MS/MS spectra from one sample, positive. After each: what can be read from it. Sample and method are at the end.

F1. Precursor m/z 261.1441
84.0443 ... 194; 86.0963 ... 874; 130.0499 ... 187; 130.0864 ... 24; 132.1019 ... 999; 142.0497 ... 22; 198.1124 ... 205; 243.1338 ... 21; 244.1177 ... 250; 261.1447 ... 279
[M+H]+, C11H20N2O5, CC(C)CC(NC(=O)CCC(N)C(=O)O)C(=O)O, gamma-Glutamylleucine [level 2] No standard was run, so an isomer is possible. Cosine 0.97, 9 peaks. tR 494 s.

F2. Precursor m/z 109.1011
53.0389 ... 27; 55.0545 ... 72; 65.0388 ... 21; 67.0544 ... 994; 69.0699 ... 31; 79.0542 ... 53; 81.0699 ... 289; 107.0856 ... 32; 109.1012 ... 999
The ion is C8H13+. tR 495 s.

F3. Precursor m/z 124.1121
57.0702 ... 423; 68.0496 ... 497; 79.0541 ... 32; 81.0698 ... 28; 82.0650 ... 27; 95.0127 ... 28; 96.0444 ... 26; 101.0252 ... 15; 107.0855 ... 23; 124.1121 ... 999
The ion is C8H14N+. Possibly formed in the source. tR 496 s.

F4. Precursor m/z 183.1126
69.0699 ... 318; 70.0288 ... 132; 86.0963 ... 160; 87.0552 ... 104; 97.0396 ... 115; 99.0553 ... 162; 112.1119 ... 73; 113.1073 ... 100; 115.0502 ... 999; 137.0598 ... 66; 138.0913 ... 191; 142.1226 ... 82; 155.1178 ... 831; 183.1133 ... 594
Peaks explained: 155.1178 C8H15N2O+, 115.0502 C4H7N2O2+, 69.0699 C5H9+. Ion formula probably C9H15N2O2+. tR 499 s.

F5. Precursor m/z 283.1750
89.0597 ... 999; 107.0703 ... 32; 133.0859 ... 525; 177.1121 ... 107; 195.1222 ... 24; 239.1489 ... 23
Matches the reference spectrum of Hexaethylene glycol. Formula C12H26O7, ion [M+H]+, structure OCCOCCOCCOCCOCCOCCO. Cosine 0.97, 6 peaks. tR 502 s.

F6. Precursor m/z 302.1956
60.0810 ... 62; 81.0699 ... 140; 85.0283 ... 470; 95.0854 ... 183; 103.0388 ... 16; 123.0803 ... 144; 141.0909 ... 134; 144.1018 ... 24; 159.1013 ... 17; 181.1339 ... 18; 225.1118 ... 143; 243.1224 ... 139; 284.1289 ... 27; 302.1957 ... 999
[M+H]+ of CAR 8:1;O, C15H27NO5 (rule-based lipid annotation). tR 503 s.

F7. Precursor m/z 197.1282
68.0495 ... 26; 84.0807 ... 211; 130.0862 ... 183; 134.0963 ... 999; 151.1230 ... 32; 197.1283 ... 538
Fragments: 134.0963 C9H12N+, 130.0862 C6H12NO2+, 84.0807 C5H10N+. The ion is C10H17N2O2+. tR 507 s.

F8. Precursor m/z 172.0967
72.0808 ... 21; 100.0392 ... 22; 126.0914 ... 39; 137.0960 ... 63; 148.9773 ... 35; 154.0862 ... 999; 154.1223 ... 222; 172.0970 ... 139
Likely formula C8H13NO3 ([M+H]+, ion C8H14NO3+). tR 515 s.
Possible structures for C8H13NO3 [M+H]+ (probability): 4-oxo-4-pyrrolidin-1-ylbutanoic acid, O=C(O)CCC(=O)N1CCCC1 16%; 4-(2-oxopyrrolidin-1-yl)butanoic acid, O=C(O)CCCN1CCCC1=O 4%; none of these 80%

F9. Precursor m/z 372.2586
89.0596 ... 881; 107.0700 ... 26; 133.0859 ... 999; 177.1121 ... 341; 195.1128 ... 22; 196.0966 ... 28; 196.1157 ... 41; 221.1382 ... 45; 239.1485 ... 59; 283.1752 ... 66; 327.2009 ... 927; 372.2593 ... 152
Likely formula C16H34O8 ([M+NH4]+, ion C16H38NO8+). tR 520 s.
Possible structures for C16H34O8 [M+NH4]+ (probability): CCOCCOCCOCCOCCOCCOCCOCCO 20%; none of these 80%

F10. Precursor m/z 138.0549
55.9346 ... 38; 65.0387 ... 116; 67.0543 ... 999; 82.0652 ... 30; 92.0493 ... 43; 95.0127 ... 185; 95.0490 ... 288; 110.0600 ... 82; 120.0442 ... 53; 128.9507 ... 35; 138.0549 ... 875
Assigned ions: 120.0442 C7H6NO+, 110.0600 C6H8NO+, 95.0490 C6H7O+, 95.0127 C5H3O2+, 67.0543 C5H7+, 65.0387 C5H5+. The ion is C7H8NO2+. tR 521 s.

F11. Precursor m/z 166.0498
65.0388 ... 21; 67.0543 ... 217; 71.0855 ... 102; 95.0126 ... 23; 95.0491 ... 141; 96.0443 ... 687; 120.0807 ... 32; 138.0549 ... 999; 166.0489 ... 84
The ion is C8H8NO3+. tR 521 s.

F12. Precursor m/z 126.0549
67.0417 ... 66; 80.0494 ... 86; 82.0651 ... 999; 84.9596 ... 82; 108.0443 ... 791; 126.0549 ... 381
The ion is C6H8NO2+. tR 522 s.

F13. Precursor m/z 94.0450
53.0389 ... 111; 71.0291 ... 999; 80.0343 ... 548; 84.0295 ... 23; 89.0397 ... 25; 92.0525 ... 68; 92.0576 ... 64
No confident match or formula. tR 527 s.

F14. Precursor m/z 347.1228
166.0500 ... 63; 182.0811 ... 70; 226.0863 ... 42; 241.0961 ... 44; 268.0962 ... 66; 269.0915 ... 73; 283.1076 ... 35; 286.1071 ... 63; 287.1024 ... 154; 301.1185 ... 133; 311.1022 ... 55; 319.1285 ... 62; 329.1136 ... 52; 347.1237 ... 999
Likely formula C17H18N2O6 ([M+H]+, ion C17H19N2O6+). tR 533 s.

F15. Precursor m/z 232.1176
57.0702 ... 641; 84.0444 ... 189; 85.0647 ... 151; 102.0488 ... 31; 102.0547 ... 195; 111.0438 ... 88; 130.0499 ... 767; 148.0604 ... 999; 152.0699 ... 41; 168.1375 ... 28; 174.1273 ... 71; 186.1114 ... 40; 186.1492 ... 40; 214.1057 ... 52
Likely formula C10H17NO5 ([M+H]+, ion C10H18NO5+). tR 533 s.
Possible structures for C10H17NO5 [M+H]+ (probability): CC(C)CC(=O)NC(CCC(=O)O)C(=O)O 32%; Glu-C5:0, CCCCC(=O)NC(CCC(=O)O)C(=O)O (in silico) 3%; none of these 65%

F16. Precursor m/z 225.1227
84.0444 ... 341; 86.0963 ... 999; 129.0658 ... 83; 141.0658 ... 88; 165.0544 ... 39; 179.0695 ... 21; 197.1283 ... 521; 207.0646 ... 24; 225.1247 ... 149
The ion is C11H17N2O3+. Class: Carboxylic acids and derivatives. tR 534 s.
Possible structures (probability): Pyroglutamylleucine, CC(C)CC(NC(=O)C1CCC(=O)N1)C(=O)O as [M+H-H2O]+ 14%; CC(C)CC1NC(=O)C(CCC(=O)O)NC1=O as [M+H-H2O]+ 13%; CC(C)CC1NC(=O)C2CC(=O)CN2C1=O as [M+H]+ (in silico) 3%; none of these 70%

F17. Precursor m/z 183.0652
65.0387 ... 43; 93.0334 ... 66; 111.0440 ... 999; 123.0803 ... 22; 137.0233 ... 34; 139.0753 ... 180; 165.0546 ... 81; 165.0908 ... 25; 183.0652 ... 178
The ion is C9H11O4+. tR 534 s.

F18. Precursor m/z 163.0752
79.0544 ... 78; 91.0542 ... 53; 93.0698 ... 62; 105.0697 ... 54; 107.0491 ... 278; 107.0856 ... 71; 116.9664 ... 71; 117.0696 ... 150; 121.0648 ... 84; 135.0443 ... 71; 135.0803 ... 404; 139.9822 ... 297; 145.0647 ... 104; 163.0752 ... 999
Assigned ions: 145.0647 C10H9O+, 135.0803 C9H11O+, 117.0696 C9H9+, 107.0491 C7H7O+. The ion is C10H11O2+. tR 537 s.

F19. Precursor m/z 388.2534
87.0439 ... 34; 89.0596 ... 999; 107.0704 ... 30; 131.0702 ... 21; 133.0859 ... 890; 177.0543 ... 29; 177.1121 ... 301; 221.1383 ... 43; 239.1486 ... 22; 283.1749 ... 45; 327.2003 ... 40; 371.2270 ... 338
C16H34O9, seen as [M+NH4]+; assigned to Octaethylene glycol, OCCOCCOCCOCCOCCOCCOCCOCCO. tR 538 s.
Possible structures for C16H34O9 [M+NH4]+ (probability): Octaethylene glycol, OCCOCCOCCOCCOCCOCCOCCOCCO 91%; none of these 9%

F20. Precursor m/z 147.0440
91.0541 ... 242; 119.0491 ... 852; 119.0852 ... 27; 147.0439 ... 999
Fragment formulas: 119.0491 C8H7O+, 91.0541 C7H7+. The ion is C9H7O2+. Possibly formed in the source. tR 539 s.

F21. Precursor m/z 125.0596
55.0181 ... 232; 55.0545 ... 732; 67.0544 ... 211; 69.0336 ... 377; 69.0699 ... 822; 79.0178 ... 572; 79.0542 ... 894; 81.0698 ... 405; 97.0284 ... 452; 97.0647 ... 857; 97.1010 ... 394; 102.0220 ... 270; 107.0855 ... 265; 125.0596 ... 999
Fragments: 97.0647 C6H9O+, 79.0542 C6H7+. The ion is C7H9O2+. tR 539 s.

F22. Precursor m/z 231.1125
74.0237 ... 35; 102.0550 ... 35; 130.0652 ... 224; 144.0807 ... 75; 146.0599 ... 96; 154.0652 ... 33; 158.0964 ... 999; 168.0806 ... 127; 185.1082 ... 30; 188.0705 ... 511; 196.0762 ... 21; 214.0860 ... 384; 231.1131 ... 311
Level 2: Tetrahydroharman-3-carboxylic acid | C13H14N2O2 | [M+H]+ | CC1NC(C(=O)O)Cc2c1[nH]c1ccccc21. tR 542 s.

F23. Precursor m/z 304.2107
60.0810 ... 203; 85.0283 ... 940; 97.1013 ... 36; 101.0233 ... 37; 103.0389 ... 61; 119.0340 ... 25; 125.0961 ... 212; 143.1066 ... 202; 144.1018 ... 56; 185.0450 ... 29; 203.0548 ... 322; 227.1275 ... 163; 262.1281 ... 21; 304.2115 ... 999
Fragments are those of a acylcarnitine. Mass fits CAR 8:0;O, C15H29NO5, as [M+H]+. tR 548 s.

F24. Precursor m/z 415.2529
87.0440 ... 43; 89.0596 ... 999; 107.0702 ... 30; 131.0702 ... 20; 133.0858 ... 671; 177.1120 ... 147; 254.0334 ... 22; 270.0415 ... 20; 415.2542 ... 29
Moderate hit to Nonaethylene glycol, C(COCCOCCOCCOCCOCCOCCO)OCCOCCO; C18H38O10 as [M+H]+. The formula is firmer than the structure. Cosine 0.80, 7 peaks. tR 552 s.

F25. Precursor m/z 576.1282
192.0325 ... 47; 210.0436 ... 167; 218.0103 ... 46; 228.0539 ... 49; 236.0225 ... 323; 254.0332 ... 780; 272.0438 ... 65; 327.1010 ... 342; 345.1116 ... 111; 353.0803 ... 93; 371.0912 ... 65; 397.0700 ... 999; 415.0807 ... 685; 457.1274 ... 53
No confident match or formula. tR 553 s.

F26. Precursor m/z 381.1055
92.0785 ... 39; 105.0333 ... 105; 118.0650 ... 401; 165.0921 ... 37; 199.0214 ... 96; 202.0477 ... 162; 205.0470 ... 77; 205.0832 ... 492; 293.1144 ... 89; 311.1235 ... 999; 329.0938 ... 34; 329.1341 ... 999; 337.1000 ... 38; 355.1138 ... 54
Not annotated. tR 553 s.

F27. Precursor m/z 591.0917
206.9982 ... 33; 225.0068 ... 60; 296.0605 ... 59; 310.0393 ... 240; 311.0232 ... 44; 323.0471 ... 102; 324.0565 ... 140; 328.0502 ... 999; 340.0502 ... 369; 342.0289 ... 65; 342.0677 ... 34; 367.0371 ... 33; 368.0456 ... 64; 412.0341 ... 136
No confident match or formula. tR 554 s.

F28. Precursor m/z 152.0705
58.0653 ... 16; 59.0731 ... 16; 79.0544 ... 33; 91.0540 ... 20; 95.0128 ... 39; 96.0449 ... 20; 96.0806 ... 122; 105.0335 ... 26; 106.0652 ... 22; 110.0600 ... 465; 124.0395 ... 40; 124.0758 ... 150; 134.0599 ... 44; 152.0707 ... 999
Assigned ions: 124.0758 C7H10NO+, 110.0600 C6H8NO+. The ion is C8H10NO2+. tR 554 s.

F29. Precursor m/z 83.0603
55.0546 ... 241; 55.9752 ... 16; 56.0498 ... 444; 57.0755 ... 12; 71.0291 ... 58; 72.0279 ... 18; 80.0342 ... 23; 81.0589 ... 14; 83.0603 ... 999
Likely formula C4H6N2 ([M+H]+, ion C4H7N2+). tR 555 s.
Possible structures for C4H6N2 [M+H]+ (probability): Fomepizole, Cc1cn[nH]c1 29%; 4-methylimidazole, Cc1cnc[nH]1 6%; none of these 65%

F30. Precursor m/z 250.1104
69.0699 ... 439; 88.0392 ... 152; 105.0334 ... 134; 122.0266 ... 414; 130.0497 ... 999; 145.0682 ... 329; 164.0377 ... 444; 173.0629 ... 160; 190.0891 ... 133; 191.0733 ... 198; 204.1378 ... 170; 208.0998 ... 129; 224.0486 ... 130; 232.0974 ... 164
Unknown. tR 556 s.

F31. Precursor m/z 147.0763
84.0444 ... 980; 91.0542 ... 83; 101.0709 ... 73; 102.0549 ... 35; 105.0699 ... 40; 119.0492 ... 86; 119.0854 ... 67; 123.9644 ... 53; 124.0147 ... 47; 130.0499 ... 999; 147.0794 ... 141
Fragments: 130.0499 C5H8NO3+, 84.0444 C4H6NO+. Putatively Glutamine (C5H10N2O3, [M+H]+): NC(=O)CCC(N)C(=O)O. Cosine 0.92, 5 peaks. tR 556 s.

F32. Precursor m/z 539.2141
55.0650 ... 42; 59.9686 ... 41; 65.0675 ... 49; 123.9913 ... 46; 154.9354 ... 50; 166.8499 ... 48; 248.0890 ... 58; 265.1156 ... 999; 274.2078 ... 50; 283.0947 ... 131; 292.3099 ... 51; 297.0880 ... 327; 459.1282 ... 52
Not annotated. tR 557 s.

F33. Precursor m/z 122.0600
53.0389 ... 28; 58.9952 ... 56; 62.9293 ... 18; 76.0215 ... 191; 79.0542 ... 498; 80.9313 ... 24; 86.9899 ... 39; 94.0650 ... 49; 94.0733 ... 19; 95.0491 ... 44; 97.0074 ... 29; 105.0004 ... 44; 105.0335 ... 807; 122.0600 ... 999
Main product ions: 105.0335 C7H5O+, 94.0650 C6H8N+, 79.0542 C6H7+. The ion is C7H8NO+. tR 557 s.

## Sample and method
Species: Homo sapiens
Material: urine
Method: LC-MS/MS positive, data-dependent MS2 setting IE0
Treatment: smokers
Project: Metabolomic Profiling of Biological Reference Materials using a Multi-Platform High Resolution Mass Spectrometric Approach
